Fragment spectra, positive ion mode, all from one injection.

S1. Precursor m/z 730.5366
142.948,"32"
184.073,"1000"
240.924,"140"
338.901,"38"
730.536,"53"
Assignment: PC 32:2, C40H76NO8P, [M+H]+; phosphatidylcholine by its class-specific fragments.
Peak formulas, by exact mass: m/z 730.536 C40H77NO8P+ precursor; m/z 184.073 C5H15NO4P+

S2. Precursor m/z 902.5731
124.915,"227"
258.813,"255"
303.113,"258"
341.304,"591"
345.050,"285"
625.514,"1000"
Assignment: phosphatidylinositol; PI 38:5; C47H81O13P; [M+NH4]+.
Peak formulas, by exact mass: m/z 625.514 C34H74O7P+; m/z 345.050 C17H14O6P+; m/z 341.304 C21H41O3+; m/z 303.113 C17H20O3P+

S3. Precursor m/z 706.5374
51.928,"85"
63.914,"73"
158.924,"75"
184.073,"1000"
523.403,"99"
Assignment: phosphatidylcholine; PC 30:0; C38H76NO8P; [M+H]+.
Peak formulas, by exact mass: m/z 184.073 C5H15NO4P+

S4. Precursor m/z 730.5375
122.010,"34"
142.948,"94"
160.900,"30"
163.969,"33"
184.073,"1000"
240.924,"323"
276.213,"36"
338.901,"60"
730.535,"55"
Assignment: PC 32:2, C40H76NO8P, [M+H]+; phosphatidylcholine by its class-specific fragments. Only the total of carbons and double bonds is known.
Peak formulas, by exact mass: m/z 730.535 C40H77NO8P+ precursor; m/z 184.073 C5H15NO4P+

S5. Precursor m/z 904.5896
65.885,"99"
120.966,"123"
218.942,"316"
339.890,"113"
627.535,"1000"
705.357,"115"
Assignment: PI 38:4, C47H83O13P, [M+NH4]+; phosphatidylinositol by its class-specific fragments.
Peak formulas, by exact mass: m/z 705.357 C34H58O13P+; m/z 627.535 C41H71O4+

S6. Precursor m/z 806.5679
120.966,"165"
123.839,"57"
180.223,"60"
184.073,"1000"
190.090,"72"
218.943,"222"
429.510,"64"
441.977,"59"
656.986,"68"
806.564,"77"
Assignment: Lipid: PC 38:6 (C46H80NO8P, [M+H]+).
Peak formulas, by exact mass: m/z 806.564 C46H81NO8P+ precursor; m/z 184.073 C5H15NO4P+

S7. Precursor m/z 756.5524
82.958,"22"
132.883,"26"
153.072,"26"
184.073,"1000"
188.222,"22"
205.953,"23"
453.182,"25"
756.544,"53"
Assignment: Level 3: PC 34:3 | C42H78NO8P | [M+H]+.
Peak formulas, by exact mass: m/z 756.544 C42H79NO8P+ precursor; m/z 184.073 C5H15NO4P+

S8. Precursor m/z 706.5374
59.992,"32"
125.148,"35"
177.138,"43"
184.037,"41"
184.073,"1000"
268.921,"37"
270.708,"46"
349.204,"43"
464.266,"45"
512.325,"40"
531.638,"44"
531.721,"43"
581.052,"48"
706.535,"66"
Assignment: Lipid: PC 30:0 (C38H76NO8P, [M+H]+).
Peak formulas, by exact mass: m/z 706.535 C38H77NO8P+ precursor; m/z 184.073 C5H15NO4P+; m/z 184.037 C4H11NO5P+

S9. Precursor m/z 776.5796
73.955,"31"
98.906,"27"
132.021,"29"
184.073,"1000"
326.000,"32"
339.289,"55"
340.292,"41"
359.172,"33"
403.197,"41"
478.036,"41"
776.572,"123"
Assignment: Not annotated.

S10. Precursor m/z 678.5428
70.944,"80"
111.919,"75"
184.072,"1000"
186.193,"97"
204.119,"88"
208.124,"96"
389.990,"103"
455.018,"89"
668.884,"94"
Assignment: ether phosphatidylcholine; PC O-29:0; C37H76NO7P; [M+H]+.
Peak formulas, by exact mass: m/z 184.072 C5H15NO4P+

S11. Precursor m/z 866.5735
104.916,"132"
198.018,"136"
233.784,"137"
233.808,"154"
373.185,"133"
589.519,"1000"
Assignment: Level 3: PI 35:2 | C44H81O13P | [M+NH4]+.
Peak formulas, by exact mass: m/z 589.519 C38H69O4+; m/z 373.185 C18H29O8+

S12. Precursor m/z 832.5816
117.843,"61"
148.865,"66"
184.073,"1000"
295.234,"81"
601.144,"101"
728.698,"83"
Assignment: Level 3: PC 40:7 | C48H82NO8P | [M+H]+. Only the total of carbons and double bonds is known.
Peak formulas, by exact mass: m/z 184.073 C5H15NO4P+

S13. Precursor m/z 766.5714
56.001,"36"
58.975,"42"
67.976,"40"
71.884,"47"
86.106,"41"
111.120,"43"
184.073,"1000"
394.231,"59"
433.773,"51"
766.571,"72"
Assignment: Level 3: PC O-36:5 | C44H80NO7P | [M+H]+.
Peak formulas, by exact mass: m/z 766.571 C44H81NO7P+ precursor; m/z 184.073 C5H15NO4P+

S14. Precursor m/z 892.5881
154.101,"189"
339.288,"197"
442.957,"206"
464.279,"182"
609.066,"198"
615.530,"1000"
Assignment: PI 37:3, C46H83O13P, [M+NH4]+; phosphatidylinositol by its class-specific fragments.
Peak formulas, by exact mass: m/z 615.530 C40H71O4+; m/z 464.279 C29H38NO4+; m/z 339.288 C21H39O3+

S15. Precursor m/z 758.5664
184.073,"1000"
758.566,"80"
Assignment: phosphatidylcholine; PC 34:2; C42H80NO8P; [M+H]+.
Peak formulas, by exact mass: m/z 758.566 C42H81NO8P+ precursor; m/z 184.073 C5H15NO4P+

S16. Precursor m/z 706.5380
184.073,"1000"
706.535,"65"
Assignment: Lipid PC 30:0 (C38H76NO8P, [M+H]+); chains and positions are not fixed. (p = 0.90).
Peak formulas, by exact mass: m/z 706.535 C38H77NO8P+ precursor; m/z 184.073 C5H15NO4P+

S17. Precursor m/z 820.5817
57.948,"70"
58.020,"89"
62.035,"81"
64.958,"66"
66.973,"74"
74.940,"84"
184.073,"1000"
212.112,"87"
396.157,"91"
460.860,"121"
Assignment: Level 4: C47H83NO8P+.
Peak formulas, by exact mass: m/z 184.073 C5H15NO4P+

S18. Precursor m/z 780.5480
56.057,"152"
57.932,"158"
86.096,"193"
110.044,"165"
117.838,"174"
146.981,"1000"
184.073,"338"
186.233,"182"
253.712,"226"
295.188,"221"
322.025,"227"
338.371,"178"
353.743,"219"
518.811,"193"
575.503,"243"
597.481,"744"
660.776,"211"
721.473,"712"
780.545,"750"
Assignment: Likely formula C42H80NO8P ([M+Na]+, ion C42H80NNaO8P+). Class: Glycerophospholipids. (p = 0.91).
Peak formulas, by exact mass: m/z 780.545 C42H80NNaO8P+ precursor; m/z 721.473 C39H71NaO8P+ (C3H9N lost); m/z 575.503 C37H67O4+; m/z 295.188 C15H28NaO4+; m/z 146.981 C2H5NaO4P+; m/z 110.044 C2H8NO4+; m/z 86.096 C5H12N+

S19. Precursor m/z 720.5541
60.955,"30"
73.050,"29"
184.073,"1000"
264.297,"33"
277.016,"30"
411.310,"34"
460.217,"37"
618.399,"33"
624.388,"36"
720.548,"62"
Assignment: Level 3: PC 31:0 | C39H78NO8P | [M+H]+.
Peak formulas, by exact mass: m/z 720.548 C39H79NO8P+ precursor; m/z 184.073 C5H15NO4P+

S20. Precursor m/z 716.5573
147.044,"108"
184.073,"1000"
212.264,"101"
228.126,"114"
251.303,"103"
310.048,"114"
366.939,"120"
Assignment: Lipid: PC O-32:2 (C40H78NO7P, [M+H]+).
Peak formulas, by exact mass: m/z 184.073 C5H15NO4P+; m/z 147.044 C9H7O2+

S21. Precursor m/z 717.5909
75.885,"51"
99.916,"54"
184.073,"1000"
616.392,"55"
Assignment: Lipid SM 35:1;O2 (C40H81N2O6P, [M+H]+); chains and positions are not fixed. (p = 0.90).
Peak formulas, by exact mass: m/z 184.073 C5H15NO4P+

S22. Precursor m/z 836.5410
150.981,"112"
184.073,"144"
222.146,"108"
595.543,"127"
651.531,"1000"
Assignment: [M+H]+ of PS 40:6, C46H78NO10P (rule-based lipid annotation).
Peak formulas, by exact mass: m/z 595.543 C41H71O2+

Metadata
Species: Homo sapiens
MS platform: Thermo Q Exactive Orbitrap
Sample metadata: extract: butanol-methanol 1:1; material: prostate cancer cells; genotype: empty vector control; strain: CWR22res; chromatography: Reversed phase; Acquity CSH C18 (100 x 2.1mm, 1.7um); condition: CWR22res_EV
Title: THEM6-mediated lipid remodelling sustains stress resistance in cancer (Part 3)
